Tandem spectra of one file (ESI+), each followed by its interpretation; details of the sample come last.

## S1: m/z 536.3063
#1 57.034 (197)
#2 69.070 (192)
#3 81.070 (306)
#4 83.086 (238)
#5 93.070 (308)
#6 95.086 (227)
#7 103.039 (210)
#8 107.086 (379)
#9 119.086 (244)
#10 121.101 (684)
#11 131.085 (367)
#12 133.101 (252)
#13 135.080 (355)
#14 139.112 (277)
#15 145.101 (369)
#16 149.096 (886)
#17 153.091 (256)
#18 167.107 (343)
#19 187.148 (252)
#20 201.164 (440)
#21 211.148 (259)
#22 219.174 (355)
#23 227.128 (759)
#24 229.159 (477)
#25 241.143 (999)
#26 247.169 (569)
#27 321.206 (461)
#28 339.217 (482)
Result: Ion C25H46NO11+, likely [M+NH4]+ of C25H42O11; structure open. Observed at 412 s.
Annotated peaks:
m/z 57.034 C3H5O+
m/z 69.070 C5H9+
m/z 81.070 C6H9+
m/z 83.086 C6H11+
m/z 93.070 C7H9+
m/z 95.086 C7H11+
m/z 103.039 C4H7O3+
m/z 107.086 C8H11+
m/z 119.086 C9H11+
m/z 121.101 C9H13+
m/z 131.085 C10H11+
m/z 133.101 C10H13+
m/z 135.080 C9H11O+
m/z 139.112 C9H15O+
m/z 145.101 C11H13+
m/z 149.096 C10H13O+
m/z 153.091 C9H13O2+
m/z 167.107 C10H15O2+
m/z 187.148 C14H19+
m/z 201.164 C15H21+
m/z 211.148 C16H19+
m/z 219.174 C15H23O+
m/z 227.128 C12H19O4+
m/z 229.159 C16H21O+
m/z 241.143 C13H21O4+
m/z 247.169 C16H23O2+
m/z 339.217 C19H31O5+ loss of C6H15NO6

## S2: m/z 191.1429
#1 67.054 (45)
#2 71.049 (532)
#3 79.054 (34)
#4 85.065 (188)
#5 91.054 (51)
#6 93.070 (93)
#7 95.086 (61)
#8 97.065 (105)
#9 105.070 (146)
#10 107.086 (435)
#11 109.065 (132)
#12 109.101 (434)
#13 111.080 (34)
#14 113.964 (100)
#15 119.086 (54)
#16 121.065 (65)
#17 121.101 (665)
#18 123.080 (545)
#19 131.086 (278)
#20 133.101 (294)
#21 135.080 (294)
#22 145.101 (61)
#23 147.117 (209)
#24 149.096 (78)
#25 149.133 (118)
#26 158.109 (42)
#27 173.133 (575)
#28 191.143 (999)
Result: The ion is C13H19O+. Observed at 414 s.
Annotated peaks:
m/z 67.054 C5H7+ loss of C8H12O
m/z 71.049 C4H7O+ loss of C9H12
m/z 79.054 C6H7+ loss of C7H12O
m/z 85.065 C5H9O+ loss of C8H10
m/z 91.054 C7H7+ loss of C6H12O
m/z 93.070 C7H9+ loss of C6H10O
m/z 95.086 C7H11+ loss of C6H8O
m/z 97.065 C6H9O+ loss of C7H10
m/z 105.070 C8H9+ loss of C5H10O
m/z 107.086 C8H11+ loss of C5H8O
m/z 109.065 C7H9O+ loss of C6H10
m/z 109.101 C8H13+ loss of C5H6O
m/z 111.080 C7H11O+ loss of C6H8
m/z 119.086 C9H11+ loss of C4H8O
m/z 121.065 C8H9O+ loss of C5H10
m/z 121.101 C9H13+ loss of C4H6O
m/z 123.080 C8H11O+ loss of C5H8
m/z 131.086 C10H11+ loss of C3H8O
m/z 133.101 C10H13+ loss of C3H6O
m/z 135.080 C9H11O+ loss of C4H8
m/z 145.101 C11H13+ loss of C2H6O
m/z 147.117 C11H15+ loss of C2H4O
m/z 149.096 C10H13O+ loss of C3H6
m/z 149.133 C11H17+ loss of C2H2O
m/z 173.133 C13H17+ loss of H2O
m/z 191.143 C13H19O+ (precursor)

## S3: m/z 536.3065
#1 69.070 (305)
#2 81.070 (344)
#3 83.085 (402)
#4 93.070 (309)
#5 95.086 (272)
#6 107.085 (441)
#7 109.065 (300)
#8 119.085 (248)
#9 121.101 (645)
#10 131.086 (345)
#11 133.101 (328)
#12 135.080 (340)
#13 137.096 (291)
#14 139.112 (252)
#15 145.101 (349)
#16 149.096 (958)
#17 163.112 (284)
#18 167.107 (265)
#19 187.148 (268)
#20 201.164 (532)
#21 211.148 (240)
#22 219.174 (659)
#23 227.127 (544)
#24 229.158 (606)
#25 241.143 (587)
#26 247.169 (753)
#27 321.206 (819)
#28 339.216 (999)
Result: Ion C25H46NO11+, likely [M+NH4]+ of C25H42O11; structure open. Observed at 415 s.
Annotated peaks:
m/z 69.070 C5H9+
m/z 81.070 C6H9+
m/z 83.085 C6H11+
m/z 93.070 C7H9+
m/z 95.086 C7H11+
m/z 107.085 C8H11+
m/z 109.065 C7H9O+
m/z 119.085 C9H11+
m/z 121.101 C9H13+
m/z 131.086 C10H11+
m/z 133.101 C10H13+
m/z 135.080 C9H11O+
m/z 137.096 C9H13O+
m/z 139.112 C9H15O+
m/z 145.101 C11H13+
m/z 149.096 C10H13O+
m/z 163.112 C11H15O+
m/z 167.107 C10H15O2+
m/z 187.148 C14H19+
m/z 201.164 C15H21+
m/z 211.148 C16H19+
m/z 219.174 C15H23O+
m/z 227.127 C12H19O4+
m/z 229.158 C16H21O+
m/z 241.143 C13H21O4+
m/z 247.169 C16H23O2+
m/z 339.216 C19H31O5+ loss of C6H15NO6

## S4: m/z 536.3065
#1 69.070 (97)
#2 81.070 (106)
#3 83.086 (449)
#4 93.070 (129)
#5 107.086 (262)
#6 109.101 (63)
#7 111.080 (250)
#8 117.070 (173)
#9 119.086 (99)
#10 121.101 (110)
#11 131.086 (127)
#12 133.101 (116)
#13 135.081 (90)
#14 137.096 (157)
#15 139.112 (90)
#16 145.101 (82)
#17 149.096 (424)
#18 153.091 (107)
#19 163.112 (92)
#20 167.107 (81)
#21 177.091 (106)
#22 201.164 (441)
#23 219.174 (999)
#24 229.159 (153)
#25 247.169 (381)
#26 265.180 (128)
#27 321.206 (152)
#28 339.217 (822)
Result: Ion C25H46NO11+, likely [M+NH4]+ of C25H42O11; structure open. Observed at 409 s.
Annotated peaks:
m/z 69.070 C5H9+
m/z 81.070 C6H9+
m/z 83.086 C6H11+
m/z 93.070 C7H9+
m/z 107.086 C8H11+
m/z 109.101 C8H13+
m/z 111.080 C7H11O+
m/z 117.070 C9H9+
m/z 119.086 C9H11+
m/z 121.101 C9H13+
m/z 131.086 C10H11+
m/z 133.101 C10H13+
m/z 135.081 C9H11O+
m/z 137.096 C9H13O+
m/z 139.112 C9H15O+
m/z 145.101 C11H13+
m/z 149.096 C10H13O+
m/z 153.091 C9H13O2+
m/z 163.112 C11H15O+
m/z 167.107 C10H15O2+
m/z 177.091 C11H13O2+
m/z 201.164 C15H21+
m/z 219.174 C15H23O+
m/z 229.159 C16H21O+
m/z 247.169 C16H23O2+
m/z 265.180 C16H25O3+
m/z 339.217 C19H31O5+ loss of C6H15NO6

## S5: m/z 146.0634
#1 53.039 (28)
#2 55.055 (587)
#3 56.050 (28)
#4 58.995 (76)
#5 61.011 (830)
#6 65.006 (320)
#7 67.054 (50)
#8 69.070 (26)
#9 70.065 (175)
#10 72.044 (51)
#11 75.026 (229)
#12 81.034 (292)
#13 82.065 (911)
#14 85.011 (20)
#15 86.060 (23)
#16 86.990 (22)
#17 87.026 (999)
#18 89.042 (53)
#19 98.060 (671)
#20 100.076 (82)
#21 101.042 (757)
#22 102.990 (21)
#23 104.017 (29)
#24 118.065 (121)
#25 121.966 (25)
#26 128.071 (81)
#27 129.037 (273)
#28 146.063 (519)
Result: The ion is C6H12NOS+. Class: Sulfoxides. Observed at 405 s.
Annotated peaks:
m/z 55.055 C4H7+ loss of C2H5NOS
m/z 58.995 C2H3S+ loss of C4H9NO
m/z 61.011 C2H5S+ loss of C4H7NO
m/z 65.006 CH5OS+ loss of C5H7N
m/z 67.054 C5H7+ loss of CH5NOS
m/z 70.065 C4H8N+ loss of C2H4OS
m/z 72.044 C3H6NO+ loss of C3H6S
m/z 75.026 C3H7S+ loss of C3H5NO
m/z 81.034 C5H5O+ loss of CH7NS
m/z 82.065 C5H8N+ loss of CH4OS
m/z 87.026 C4H7S+ loss of C2H5NO
m/z 89.042 C4H9S+ loss of C2H3NO
m/z 98.060 C5H8NO+ loss of CH4S
m/z 100.076 C5H10NO+ loss of CH2S
m/z 101.042 C5H9S+ loss of CH3NO
m/z 129.037 C6H9OS+ loss of NH3
m/z 146.063 C6H12NOS+ (precursor)

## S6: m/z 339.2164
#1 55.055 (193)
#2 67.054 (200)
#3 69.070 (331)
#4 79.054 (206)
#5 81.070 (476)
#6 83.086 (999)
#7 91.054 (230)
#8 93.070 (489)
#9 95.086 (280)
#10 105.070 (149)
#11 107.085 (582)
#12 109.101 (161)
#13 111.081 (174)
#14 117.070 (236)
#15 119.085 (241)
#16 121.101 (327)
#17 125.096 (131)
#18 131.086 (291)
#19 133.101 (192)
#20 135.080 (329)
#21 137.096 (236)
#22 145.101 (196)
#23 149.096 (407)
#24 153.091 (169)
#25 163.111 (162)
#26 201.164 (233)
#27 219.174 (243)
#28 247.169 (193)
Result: The ion is C19H31O5+. Observed at 411 s.
Annotated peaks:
m/z 55.055 C4H7+
m/z 67.054 C5H7+
m/z 69.070 C5H9+
m/z 79.054 C6H7+
m/z 81.070 C6H9+
m/z 83.086 C6H11+
m/z 91.054 C7H7+
m/z 93.070 C7H9+
m/z 95.086 C7H11+
m/z 105.070 C8H9+
m/z 107.085 C8H11+
m/z 109.101 C8H13+
m/z 111.081 C7H11O+
m/z 117.070 C9H9+
m/z 119.085 C9H11+
m/z 121.101 C9H13+
m/z 125.096 C8H13O+
m/z 131.086 C10H11+
m/z 133.101 C10H13+
m/z 135.080 C9H11O+
m/z 137.096 C9H13O+
m/z 145.101 C11H13+ loss of C8H18O5
m/z 149.096 C10H13O+ loss of C9H18O4
m/z 153.091 C9H13O2+ loss of C10H18O3
m/z 163.111 C11H15O+ loss of C8H16O4
m/z 201.164 C15H21+ loss of C4H10O5
m/z 219.174 C15H23O+ loss of C4H8O4
m/z 247.169 C16H23O2+ loss of C3H8O3

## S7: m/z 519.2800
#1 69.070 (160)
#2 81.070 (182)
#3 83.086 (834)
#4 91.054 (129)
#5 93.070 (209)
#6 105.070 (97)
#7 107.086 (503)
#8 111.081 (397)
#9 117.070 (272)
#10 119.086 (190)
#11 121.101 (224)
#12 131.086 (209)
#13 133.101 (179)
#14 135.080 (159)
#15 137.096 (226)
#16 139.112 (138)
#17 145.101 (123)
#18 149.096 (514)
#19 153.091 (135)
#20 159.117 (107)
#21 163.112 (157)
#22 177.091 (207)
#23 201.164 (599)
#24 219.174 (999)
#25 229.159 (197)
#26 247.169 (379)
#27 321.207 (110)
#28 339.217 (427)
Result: Best ion formula, uncertain: C25H43O11+. Observed at 409 s.
Annotated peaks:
m/z 69.070 C5H9+
m/z 81.070 C6H9+
m/z 83.086 C6H11+
m/z 91.054 C7H7+
m/z 93.070 C7H9+
m/z 105.070 C8H9+
m/z 107.086 C8H11+
m/z 111.081 C7H11O+
m/z 117.070 C9H9+
m/z 119.086 C9H11+
m/z 121.101 C9H13+
m/z 131.086 C10H11+
m/z 133.101 C10H13+
m/z 135.080 C9H11O+
m/z 137.096 C9H13O+
m/z 139.112 C9H15O+
m/z 145.101 C11H13+
m/z 149.096 C10H13O+
m/z 153.091 C9H13O2+
m/z 159.117 C12H15+
m/z 163.112 C11H15O+
m/z 177.091 C11H13O2+
m/z 201.164 C15H21+
m/z 219.174 C15H23O+
m/z 229.159 C16H21O+
m/z 247.169 C16H23O2+
m/z 321.207 C19H29O4+ loss of C6H14O7
m/z 339.217 C19H31O5+ loss of C6H12O6

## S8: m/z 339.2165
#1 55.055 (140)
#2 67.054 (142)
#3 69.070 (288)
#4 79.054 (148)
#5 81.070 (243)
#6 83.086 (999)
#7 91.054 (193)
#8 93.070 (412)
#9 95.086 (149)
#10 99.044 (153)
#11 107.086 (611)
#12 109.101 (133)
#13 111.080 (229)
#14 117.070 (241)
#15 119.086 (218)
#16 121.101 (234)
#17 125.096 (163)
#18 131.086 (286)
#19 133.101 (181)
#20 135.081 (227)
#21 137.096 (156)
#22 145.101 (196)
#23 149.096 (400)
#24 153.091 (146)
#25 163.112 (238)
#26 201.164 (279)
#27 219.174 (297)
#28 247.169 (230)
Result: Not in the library, but it fragments like Sterebin A (CC(=O)C=CC1C(C)(O)C(O)C(O)C2C(C)(C)CCCC21C) offset by +27.9949 = +CO. That gives C19H30O5 ([M+H]+). The link is tentative. May be an in-source fragment of S4. Observed at 408 s.
Annotated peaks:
m/z 55.055 C4H7+
m/z 67.054 C5H7+
m/z 69.070 C5H9+
m/z 79.054 C6H7+
m/z 81.070 C6H9+
m/z 83.086 C6H11+
m/z 91.054 C7H7+
m/z 93.070 C7H9+
m/z 95.086 C7H11+
m/z 99.044 C5H7O2+
m/z 107.086 C8H11+
m/z 109.101 C8H13+
m/z 111.080 C7H11O+
m/z 117.070 C9H9+
m/z 119.086 C9H11+
m/z 121.101 C9H13+
m/z 125.096 C8H13O+
m/z 131.086 C10H11+
m/z 133.101 C10H13+
m/z 135.081 C9H11O+
m/z 137.096 C9H13O+
m/z 145.101 C11H13+ loss of C8H18O5
m/z 149.096 C10H13O+ loss of C9H18O4
m/z 153.091 C9H13O2+ loss of C10H18O3
m/z 163.112 C11H15O+ loss of C8H16O4

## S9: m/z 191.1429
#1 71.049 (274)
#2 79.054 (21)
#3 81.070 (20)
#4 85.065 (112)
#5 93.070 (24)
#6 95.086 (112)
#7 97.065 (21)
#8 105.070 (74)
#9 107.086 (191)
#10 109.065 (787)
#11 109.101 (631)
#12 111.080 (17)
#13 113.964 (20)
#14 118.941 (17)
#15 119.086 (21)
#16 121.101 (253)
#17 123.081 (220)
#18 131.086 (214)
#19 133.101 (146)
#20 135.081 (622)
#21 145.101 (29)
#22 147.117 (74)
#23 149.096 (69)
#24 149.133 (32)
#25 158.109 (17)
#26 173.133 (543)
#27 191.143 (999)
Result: The ion is C13H19O+. Observed at 416 s.
Annotated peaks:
m/z 71.049 C4H7O+ loss of C9H12
m/z 85.065 C5H9O+ loss of C8H10
m/z 95.086 C7H11+ loss of C6H8O
m/z 105.070 C8H9+ loss of C5H10O
m/z 107.086 C8H11+ loss of C5H8O
m/z 109.065 C7H9O+ loss of C6H10
m/z 109.101 C8H13+ loss of C5H6O
m/z 121.101 C9H13+ loss of C4H6O
m/z 123.081 C8H11O+ loss of C5H8
m/z 131.086 C10H11+ loss of C3H8O
m/z 133.101 C10H13+ loss of C3H6O
m/z 135.081 C9H11O+ loss of C4H8
m/z 147.117 C11H15+ loss of C2H4O
m/z 149.096 C10H13O+ loss of C3H6
m/z 149.133 C11H17+ loss of C2H2O
m/z 173.133 C13H17+ loss of H2O
m/z 191.143 C13H19O+ (precursor)

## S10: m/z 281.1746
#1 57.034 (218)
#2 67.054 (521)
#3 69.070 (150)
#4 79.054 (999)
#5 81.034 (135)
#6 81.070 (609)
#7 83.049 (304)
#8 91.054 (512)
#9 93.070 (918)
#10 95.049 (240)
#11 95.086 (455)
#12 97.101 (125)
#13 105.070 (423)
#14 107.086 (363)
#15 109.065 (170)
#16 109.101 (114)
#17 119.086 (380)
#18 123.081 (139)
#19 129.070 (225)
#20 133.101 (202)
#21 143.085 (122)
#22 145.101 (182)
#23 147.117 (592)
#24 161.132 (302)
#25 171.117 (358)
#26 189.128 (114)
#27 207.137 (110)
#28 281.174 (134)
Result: The ion is C16H25O4+. Observed at 409 s.
Annotated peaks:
m/z 57.034 C3H5O+
m/z 67.054 C5H7+
m/z 69.070 C5H9+
m/z 79.054 C6H7+
m/z 81.034 C5H5O+
m/z 81.070 C6H9+
m/z 83.049 C5H7O+ loss of C11H18O3
m/z 91.054 C7H7+ loss of C9H18O4
m/z 93.070 C7H9+ loss of C9H16O4
m/z 95.049 C6H7O+ loss of C10H18O3
m/z 95.086 C7H11+ loss of C9H14O4
m/z 97.101 C7H13+ loss of C9H12O4
m/z 105.070 C8H9+ loss of C8H16O4
m/z 107.086 C8H11+ loss of C8H14O4
m/z 109.065 C7H9O+ loss of C9H16O3
m/z 109.101 C8H13+ loss of C8H12O4
m/z 119.086 C9H11+ loss of C7H14O4
m/z 123.081 C8H11O+ loss of C8H14O3
m/z 129.070 C10H9+ loss of C6H16O4
m/z 133.101 C10H13+ loss of C6H12O4
m/z 143.085 C11H11+ loss of C5H14O4
m/z 145.101 C11H13+ loss of C5H12O4
m/z 147.117 C11H15+ loss of C5H10O4
m/z 161.132 C12H17+ loss of C4H8O4
m/z 171.117 C13H15+ loss of C3H10O4
m/z 189.128 C13H17O+ loss of C3H8O3
m/z 207.137 C13H19O2+ loss of C3H6O2
m/z 281.174 C16H25O4+ (precursor)

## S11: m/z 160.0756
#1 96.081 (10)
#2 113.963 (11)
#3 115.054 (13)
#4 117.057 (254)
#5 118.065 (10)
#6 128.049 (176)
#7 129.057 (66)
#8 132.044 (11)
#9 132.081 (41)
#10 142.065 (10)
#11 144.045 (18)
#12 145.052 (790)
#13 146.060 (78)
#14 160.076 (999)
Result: The ion is C10H10NO+. Observed at 411 s.
Annotated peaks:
m/z 117.057 C8H7N+•
m/z 128.049 C9H6N+ loss of CH4O
m/z 132.081 C9H10N+ loss of CO
m/z 145.052 C9H7NO+•
m/z 146.060 C9H8NO+ loss of CH2
m/z 160.076 C10H10NO+ (precursor)

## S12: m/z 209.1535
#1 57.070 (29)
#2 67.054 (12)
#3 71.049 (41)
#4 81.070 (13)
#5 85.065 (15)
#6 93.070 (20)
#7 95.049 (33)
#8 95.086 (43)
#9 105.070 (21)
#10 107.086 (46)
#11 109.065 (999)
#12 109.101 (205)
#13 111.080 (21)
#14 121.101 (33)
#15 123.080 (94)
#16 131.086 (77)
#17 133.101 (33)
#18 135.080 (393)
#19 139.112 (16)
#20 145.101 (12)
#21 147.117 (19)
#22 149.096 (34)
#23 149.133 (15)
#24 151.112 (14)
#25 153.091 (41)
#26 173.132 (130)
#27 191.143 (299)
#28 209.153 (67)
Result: Ion C13H21O2+, likely [M+H]+ of C13H20O2; structure open. Observed at 415 s.
Annotated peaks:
m/z 71.049 C4H7O+ loss of C9H14O
m/z 95.086 C7H11+ loss of C6H10O2
m/z 107.086 C8H11+ loss of C5H10O2
m/z 109.065 C7H9O+ loss of C6H12O
m/z 109.101 C8H13+ loss of C5H8O2
m/z 123.080 C8H11O+ loss of C5H10O
m/z 131.086 C10H11+ loss of C3H10O2
m/z 135.080 C9H11O+ loss of C4H10O
m/z 153.091 C9H13O2+ loss of C4H8
m/z 173.132 C13H17+ loss of 2 H2O
m/z 191.143 C13H19O+ loss of H2O
m/z 209.153 C13H21O2+ (precursor)

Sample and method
Organism: Arabidopsis thaliana
MS platform: Q Exactive
Genotype: tt4-2 mutant expressing kava CHS
Study: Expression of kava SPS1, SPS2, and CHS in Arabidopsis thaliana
Tags: kava, Piper methysticum
